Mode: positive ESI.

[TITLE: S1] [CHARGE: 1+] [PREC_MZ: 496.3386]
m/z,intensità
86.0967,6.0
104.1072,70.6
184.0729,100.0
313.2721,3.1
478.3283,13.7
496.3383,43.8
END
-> lysophosphatidylcholine; LPC 16:0; C24H50NO7P; [M+H]+. Eluted at 2.4 min. Energy setting: 25.
Assigned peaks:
- 86.0967 C5H12N+
- 104.1072 C5H14NO+
- 184.0729 C5H15NO4P+
- 478.3283 C24H49NO6P+ (H2O lost)
- 496.3383 C24H51NO7P+ (precursor)

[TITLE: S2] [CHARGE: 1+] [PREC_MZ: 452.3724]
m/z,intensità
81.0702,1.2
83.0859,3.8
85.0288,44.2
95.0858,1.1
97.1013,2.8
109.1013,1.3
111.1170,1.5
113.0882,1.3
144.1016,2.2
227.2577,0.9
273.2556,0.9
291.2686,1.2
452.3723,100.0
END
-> The ion is C27H50NO4+. Class: Fatty Acyls. Eluted at 2.4 min. Energy setting: 25.
Assigned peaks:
- 83.0859 C6H11+
- 85.0288 C4H5O2+
- 97.1013 C7H13+
- 144.1016 C7H14NO2+
- 452.3723 C27H50NO4+ (precursor)

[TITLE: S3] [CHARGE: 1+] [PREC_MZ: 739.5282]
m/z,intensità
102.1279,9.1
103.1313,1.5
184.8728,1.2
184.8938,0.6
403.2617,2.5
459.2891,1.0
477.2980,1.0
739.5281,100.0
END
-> No confident match or formula. Eluted at 2.4 min. Energy setting: 25.

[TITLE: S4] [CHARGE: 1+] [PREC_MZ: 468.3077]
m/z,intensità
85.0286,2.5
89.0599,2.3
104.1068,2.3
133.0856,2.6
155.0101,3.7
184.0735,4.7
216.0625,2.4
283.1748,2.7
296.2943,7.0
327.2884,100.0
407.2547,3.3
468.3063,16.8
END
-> [M+H]+ of LPE 17:0, C22H46NO7P (rule-based lipid annotation). Eluted at 2.4 min. Energy setting: 25.
Assigned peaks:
- 296.2943 C19H38NO+
- 468.3063 C22H47NO7P+ (precursor)

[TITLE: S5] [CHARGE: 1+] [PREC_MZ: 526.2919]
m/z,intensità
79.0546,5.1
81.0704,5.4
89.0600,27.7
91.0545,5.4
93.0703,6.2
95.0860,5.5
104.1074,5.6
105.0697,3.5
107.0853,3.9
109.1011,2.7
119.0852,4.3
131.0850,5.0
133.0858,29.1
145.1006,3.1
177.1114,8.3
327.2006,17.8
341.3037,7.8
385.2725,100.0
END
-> LPE 22:6, C27H44NO7P, [M+H]+; lysophosphatidylethanolamine by its class-specific fragments. Double-bond position and branching are not determined. Eluted at 2.4 min. Energy setting: 25.
Assigned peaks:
- 79.0546 C6H7+
- 81.0704 C6H9+
- 91.0545 C7H7+
- 93.0703 C7H9+
- 95.0860 C7H11+
- 119.0852 C9H11+
- 131.0850 C10H11+

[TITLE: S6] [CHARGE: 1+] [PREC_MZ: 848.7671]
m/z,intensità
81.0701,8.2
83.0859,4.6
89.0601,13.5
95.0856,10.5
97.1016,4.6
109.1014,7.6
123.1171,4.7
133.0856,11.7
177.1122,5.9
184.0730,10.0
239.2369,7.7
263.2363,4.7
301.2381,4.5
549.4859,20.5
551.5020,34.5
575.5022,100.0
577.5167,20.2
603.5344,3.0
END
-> Level 3: TG 50:2 | C53H98O6 | [M+NH4]+. Eluted at 2.4 min. Energy setting: 25.
Assigned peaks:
- 81.0701 C6H9+
- 83.0859 C6H11+
- 95.0856 C7H11+
- 97.1016 C7H13+
- 109.1014 C8H13+
- 123.1171 C9H15+
- 239.2369 C16H31O+
- 263.2363 C18H31O+
- 301.2381 C17H33O4+
- 551.5020 C35H67O4+
- 575.5022 C37H67O4+

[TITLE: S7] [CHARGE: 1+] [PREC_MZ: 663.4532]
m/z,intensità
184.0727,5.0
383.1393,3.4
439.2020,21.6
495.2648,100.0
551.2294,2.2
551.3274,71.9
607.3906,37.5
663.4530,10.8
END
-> C42H63O4P, seen as [M+H]+. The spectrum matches Tris(2,4-di-tert-butylphenyl)phosphate, CC(C)(C)c1ccc(OP(=O)(Oc2ccc(C(C)(C)C)cc2C(C)(C)C)Oc2ccc(C(C)(C)C)cc2C(C)(C)C)c(C(C)(C)C)c1 (MSI level 2). Isomers are not excluded. Belongs to Organic phosphoric acids and derivatives. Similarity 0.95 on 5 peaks. Eluted at 2.4 min. Energy setting: 25.
Assigned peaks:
- 495.2648 C30H40O4P+
- 551.3274 C34H48O4P+
- 607.3906 C38H56O4P+ (C4H8 lost)
- 663.4530 C42H64O4P+ (precursor)

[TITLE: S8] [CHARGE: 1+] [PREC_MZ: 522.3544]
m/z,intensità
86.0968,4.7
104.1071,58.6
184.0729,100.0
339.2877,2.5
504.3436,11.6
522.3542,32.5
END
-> [M+H]+ of LPC 18:1, C26H52NO7P (rule-based lipid annotation). The chain is known only by its carbons and double bonds. Eluted at 2.4 min. Energy setting: 25.
Assigned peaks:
- 86.0968 C5H12N+
- 104.1071 C5H14NO+
- 184.0729 C5H15NO4P+
- 504.3436 C26H51NO6P+ (H2O lost)
- 522.3542 C26H53NO7P+ (precursor)

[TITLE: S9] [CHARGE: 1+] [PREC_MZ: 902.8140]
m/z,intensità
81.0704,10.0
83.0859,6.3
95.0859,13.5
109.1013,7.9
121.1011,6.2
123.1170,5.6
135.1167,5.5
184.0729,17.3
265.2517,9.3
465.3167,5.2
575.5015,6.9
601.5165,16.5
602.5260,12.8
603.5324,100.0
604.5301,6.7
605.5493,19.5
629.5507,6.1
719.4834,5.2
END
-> Lipid: TG 54:3 (C57H104O6, [M+NH4]+). Only the total of carbons and double bonds is known. Eluted at 2.4 min. Energy setting: 25.
Assigned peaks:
- 81.0704 C6H9+
- 83.0859 C6H11+
- 95.0859 C7H11+
- 109.1013 C8H13+
- 121.1011 C9H13+
- 123.1170 C9H15+
- 135.1167 C10H15+
- 602.5260 C39H70O4+•
- 604.5301 C38H70NO4+
- 605.5493 C39H73O4+
- 629.5507 C41H73O4+

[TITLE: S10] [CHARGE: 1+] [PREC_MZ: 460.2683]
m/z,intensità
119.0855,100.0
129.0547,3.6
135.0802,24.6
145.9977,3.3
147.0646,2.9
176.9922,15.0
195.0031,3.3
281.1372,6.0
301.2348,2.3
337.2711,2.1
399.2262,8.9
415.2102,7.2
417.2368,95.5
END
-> Unassigned. Eluted at 2.4 min. Energy setting: 25.

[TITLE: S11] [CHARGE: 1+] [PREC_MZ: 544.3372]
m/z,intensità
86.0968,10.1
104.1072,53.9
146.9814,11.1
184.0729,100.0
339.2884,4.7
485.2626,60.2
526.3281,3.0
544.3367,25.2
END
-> The ion is C26H52NNaO7P+. Class: Glycerophospholipids. Eluted at 2.4 min. Energy setting: 25.
Assigned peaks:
- 86.0968 C5H12N+
- 104.1072 C5H14NO+
- 146.9814 C2H5NaO4P+
- 339.2884 C19H40NaO3+
- 485.2626 C23H43NaO7P+ (C3H9N lost)
- 544.3367 C26H52NNaO7P+ (precursor)

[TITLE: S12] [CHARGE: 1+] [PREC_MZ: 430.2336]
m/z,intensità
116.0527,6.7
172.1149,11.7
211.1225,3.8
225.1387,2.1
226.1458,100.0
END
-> Not annotated. Eluted at 2.4 min. Energy setting: 25.

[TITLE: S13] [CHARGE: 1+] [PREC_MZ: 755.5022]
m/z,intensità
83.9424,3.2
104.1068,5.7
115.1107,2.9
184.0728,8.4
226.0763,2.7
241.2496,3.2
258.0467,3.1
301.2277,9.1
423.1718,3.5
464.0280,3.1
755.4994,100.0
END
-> No annotation. Eluted at 2.4 min. Energy setting: 25.

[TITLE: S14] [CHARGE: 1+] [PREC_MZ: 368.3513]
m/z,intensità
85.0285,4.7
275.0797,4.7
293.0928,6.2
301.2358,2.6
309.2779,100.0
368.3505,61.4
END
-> Unknown. Eluted at 2.4 min. Energy setting: 25.

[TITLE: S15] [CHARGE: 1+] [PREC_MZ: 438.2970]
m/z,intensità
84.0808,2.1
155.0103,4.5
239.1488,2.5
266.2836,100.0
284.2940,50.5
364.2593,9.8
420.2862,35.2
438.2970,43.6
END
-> [M+H]+ of LPE O-16:1, C21H44NO6P; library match, given at the level the spectrum supports. The chain is known only by its carbons and double bonds. Belongs to ether lysophosphatidylethanolamine. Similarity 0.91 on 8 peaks. Eluted at 2.4 min. Energy setting: 25.
Assigned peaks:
- 84.0808 C5H10N+
- 155.0103 C3H8O5P+
- 266.2836 C18H36N+
- 284.2940 C18H38NO+
- 420.2862 C21H43NO5P+ (H2O lost)
- 438.2970 C21H45NO6P+ (precursor)

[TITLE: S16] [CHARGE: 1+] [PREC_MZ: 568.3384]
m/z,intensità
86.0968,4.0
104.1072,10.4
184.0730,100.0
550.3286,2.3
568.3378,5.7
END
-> LPC 22:6, C30H50NO7P, [M+H]+; lysophosphatidylcholine by its class-specific fragments. The chain is known only by its carbons and double bonds. Eluted at 2.4 min. Energy setting: 25.
Assigned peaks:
- 104.1072 C5H14NO+
- 184.0730 C5H15NO4P+
- 568.3378 C30H51NO7P+ (precursor)

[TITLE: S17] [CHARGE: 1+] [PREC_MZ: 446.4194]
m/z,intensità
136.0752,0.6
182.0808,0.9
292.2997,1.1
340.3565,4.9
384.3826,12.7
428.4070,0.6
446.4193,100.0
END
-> Ion C26H56NO4+, likely [M+H]+ of C26H55NO4; structure open. Eluted at 2.4 min. Energy setting: 25.
Structure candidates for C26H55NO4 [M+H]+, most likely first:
- CCCCCCCCCCCCCCCCCCN(CCOCCO)CCOCCO (43%)
- other (57%)
Assigned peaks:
- 340.3565 C22H46NO+
- 384.3826 C24H50NO2+ (C2H6O2 lost)
- 446.4193 C26H56NO4+ (precursor)

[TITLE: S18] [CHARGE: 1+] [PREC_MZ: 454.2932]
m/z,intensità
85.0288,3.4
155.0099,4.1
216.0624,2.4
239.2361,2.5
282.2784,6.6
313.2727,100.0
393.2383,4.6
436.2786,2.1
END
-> Level 3: LPE 16:0 | C21H44NO7P | [M+H]+. Branching and the place of the chain on the backbone are not determined. Eluted at 2.4 min. Energy setting: 25.
Assigned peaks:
- 155.0099 C3H8O5P+
- 282.2784 C18H36NO+

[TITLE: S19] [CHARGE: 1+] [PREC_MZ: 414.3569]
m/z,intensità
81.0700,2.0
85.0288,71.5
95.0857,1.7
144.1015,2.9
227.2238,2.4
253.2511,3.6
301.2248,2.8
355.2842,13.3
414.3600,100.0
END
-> Level 3: CAR 17:0 | C24H47NO4 | [M+H]+. Eluted at 2.4 min. Energy setting: 25.
Assigned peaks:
- 85.0288 C4H5O2+
- 144.1015 C7H14NO2+
- 355.2842 C21H39O4+ (C3H9N lost)
- 414.3600 C24H48NO4+ (precursor)

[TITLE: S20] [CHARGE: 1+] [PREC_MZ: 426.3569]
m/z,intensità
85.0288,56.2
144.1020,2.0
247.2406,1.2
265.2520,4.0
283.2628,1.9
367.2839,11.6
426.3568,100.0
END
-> The ion is C25H48NO4+. Class: Fatty Acyls. Eluted at 2.4 min. Energy setting: 25.
Assigned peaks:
- 85.0288 C4H5O2+
- 265.2520 C18H33O+
- 367.2839 C22H39O4+ (C3H9N lost)
- 426.3568 C25H48NO4+ (precursor)

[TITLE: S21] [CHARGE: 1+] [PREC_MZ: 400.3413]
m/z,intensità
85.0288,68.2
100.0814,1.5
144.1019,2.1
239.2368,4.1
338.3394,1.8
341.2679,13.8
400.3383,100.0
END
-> Lipid: CAR 16:0 (C23H45NO4, [M+H]+). Eluted at 2.4 min. Energy setting: 25.
Assigned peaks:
- 85.0288 C4H5O2+
- 239.2368 C16H31O+
- 341.2679 C20H37O4+ (C3H9N lost)
- 400.3383 C23H46NO4+ (precursor)

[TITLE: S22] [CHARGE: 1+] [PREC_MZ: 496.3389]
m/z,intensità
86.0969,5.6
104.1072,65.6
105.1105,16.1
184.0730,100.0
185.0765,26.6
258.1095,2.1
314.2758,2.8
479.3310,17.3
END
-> LPC 16:0, C24H50NO7P, [M+H]+; lysophosphatidylcholine by its class-specific fragments. Eluted at 2.5 min. Energy setting: 25.
Assigned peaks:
- 86.0969 C5H12N+
- 104.1072 C5H14NO+
- 184.0730 C5H15NO4P+

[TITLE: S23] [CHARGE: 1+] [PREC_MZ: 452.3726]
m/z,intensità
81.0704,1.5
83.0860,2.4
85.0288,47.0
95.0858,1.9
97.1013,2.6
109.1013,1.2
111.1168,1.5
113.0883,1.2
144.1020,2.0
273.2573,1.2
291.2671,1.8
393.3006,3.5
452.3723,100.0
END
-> Level 3: CAR 20:2 | C27H49NO4 | [M+H]+. Eluted at 2.5 min. Energy setting: 25.
Assigned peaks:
- 83.0860 C6H11+
- 85.0288 C4H5O2+
- 95.0858 C7H11+
- 97.1013 C7H13+
- 144.1020 C7H14NO2+
- 393.3006 C24H41O4+ (C3H9N lost)
- 452.3723 C27H50NO4+ (precursor)

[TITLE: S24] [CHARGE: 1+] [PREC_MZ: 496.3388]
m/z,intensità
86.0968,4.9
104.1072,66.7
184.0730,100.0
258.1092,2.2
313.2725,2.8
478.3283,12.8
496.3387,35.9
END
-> Lipid: LPC 16:0 (C24H50NO7P, [M+H]+). Branching and the place of the chain on the backbone are not determined. Eluted at 2.5 min. Energy setting: 25.
Assigned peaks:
- 86.0968 C5H12N+
- 104.1072 C5H14NO+
- 184.0730 C5H15NO4P+
- 478.3283 C24H49NO6P+ (H2O lost)
- 496.3387 C24H51NO7P+ (precursor)

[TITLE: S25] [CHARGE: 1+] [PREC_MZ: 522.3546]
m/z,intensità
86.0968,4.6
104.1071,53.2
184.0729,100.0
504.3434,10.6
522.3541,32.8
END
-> [M+H]+ of LPC 18:1, C26H52NO7P (rule-based lipid annotation). The chain is known only by its carbons and double bonds. Eluted at 2.5 min. Energy setting: 25.
Assigned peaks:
- 86.0968 C5H12N+
- 104.1071 C5H14NO+
- 184.0729 C5H15NO4P+
- 522.3541 C26H53NO7P+ (precursor)

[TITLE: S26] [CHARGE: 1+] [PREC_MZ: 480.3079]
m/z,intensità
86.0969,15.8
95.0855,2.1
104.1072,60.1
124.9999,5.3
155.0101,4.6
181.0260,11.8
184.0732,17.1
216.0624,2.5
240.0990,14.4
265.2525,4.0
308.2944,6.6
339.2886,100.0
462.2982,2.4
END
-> The ion is C23H47NO7P+. Eluted at 2.5 min. Energy setting: 25.
Assigned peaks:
- 86.0969 C5H12N+
- 104.1072 C5H14NO+
- 124.9999 C2H6O4P+
- 155.0101 C3H8O5P+
- 181.0260 C5H10O5P+
- 184.0732 C5H15NO4P+
- 240.0990 C8H19NO5P+
- 308.2944 C20H38NO+
- 339.2886 C21H39O3+

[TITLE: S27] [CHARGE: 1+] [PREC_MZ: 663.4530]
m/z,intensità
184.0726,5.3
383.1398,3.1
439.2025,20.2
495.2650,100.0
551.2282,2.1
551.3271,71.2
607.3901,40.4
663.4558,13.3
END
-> Tris(2,4-di-tert-butylphenyl)phosphate, C42H63O4P, [M+H]+, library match (level 2). SMILES CC(C)(C)c1ccc(OP(=O)(Oc2ccc(C(C)(C)C)cc2C(C)(C)C)Oc2ccc(C(C)(C)C)cc2C(C)(C)C)c(C(C)(C)C)c1. Compound class: Organic acids and derivatives > Organic phosphoric acids and derivatives. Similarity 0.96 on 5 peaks. Eluted at 2.5 min. Energy setting: 25.
Assigned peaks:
- 383.1398 C22H24O4P+
- 439.2025 C26H32O4P+
- 495.2650 C30H40O4P+
- 551.3271 C34H48O4P+
- 607.3901 C38H56O4P+ (C4H8 lost)
- 663.4558 C42H64O4P+ (precursor)

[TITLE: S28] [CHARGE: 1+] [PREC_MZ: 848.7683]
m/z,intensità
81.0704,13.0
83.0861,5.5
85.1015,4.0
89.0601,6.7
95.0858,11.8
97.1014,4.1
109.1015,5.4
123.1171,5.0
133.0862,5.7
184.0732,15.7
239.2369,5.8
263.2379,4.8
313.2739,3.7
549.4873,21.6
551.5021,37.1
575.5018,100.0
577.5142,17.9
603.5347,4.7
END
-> Lipid: TG 50:2 (C53H98O6, [M+NH4]+). Sum composition; the individual chains are not resolved. Eluted at 2.5 min. Energy setting: 25.
Assigned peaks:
- 81.0704 C6H9+
- 83.0861 C6H11+
- 85.1015 C6H13+
- 95.0858 C7H11+
- 97.1014 C7H13+
- 109.1015 C8H13+
- 123.1171 C9H15+
- 239.2369 C16H31O+
- 263.2379 C18H31O+
- 549.4873 C35H65O4+
- 551.5021 C35H67O4+
- 575.5018 C37H67O4+
- 603.5347 C39H71O4+

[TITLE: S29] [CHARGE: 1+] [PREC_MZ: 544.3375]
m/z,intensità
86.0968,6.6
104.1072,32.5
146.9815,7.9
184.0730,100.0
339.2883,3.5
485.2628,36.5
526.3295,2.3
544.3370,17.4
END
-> The ion is C26H52NNaO7P+. Class: Glycerophospholipids. Eluted at 2.5 min. Energy setting: 25.
Assigned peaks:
- 86.0968 C5H12N+
- 104.1072 C5H14NO+
- 146.9815 C2H5NaO4P+
- 485.2628 C23H43NaO7P+ (C3H9N lost)
- 544.3370 C26H52NNaO7P+ (precursor)

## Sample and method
Organism: Mus musculus
Instrument: Thermo Q Exactive Plus Orbitrap
Material: liver
Time: 3 h NAC
Treatment: 24 h fasting then N-acetylcysteine
Method: positive mode, reversed phase C18
Genotype: wild type
Sample: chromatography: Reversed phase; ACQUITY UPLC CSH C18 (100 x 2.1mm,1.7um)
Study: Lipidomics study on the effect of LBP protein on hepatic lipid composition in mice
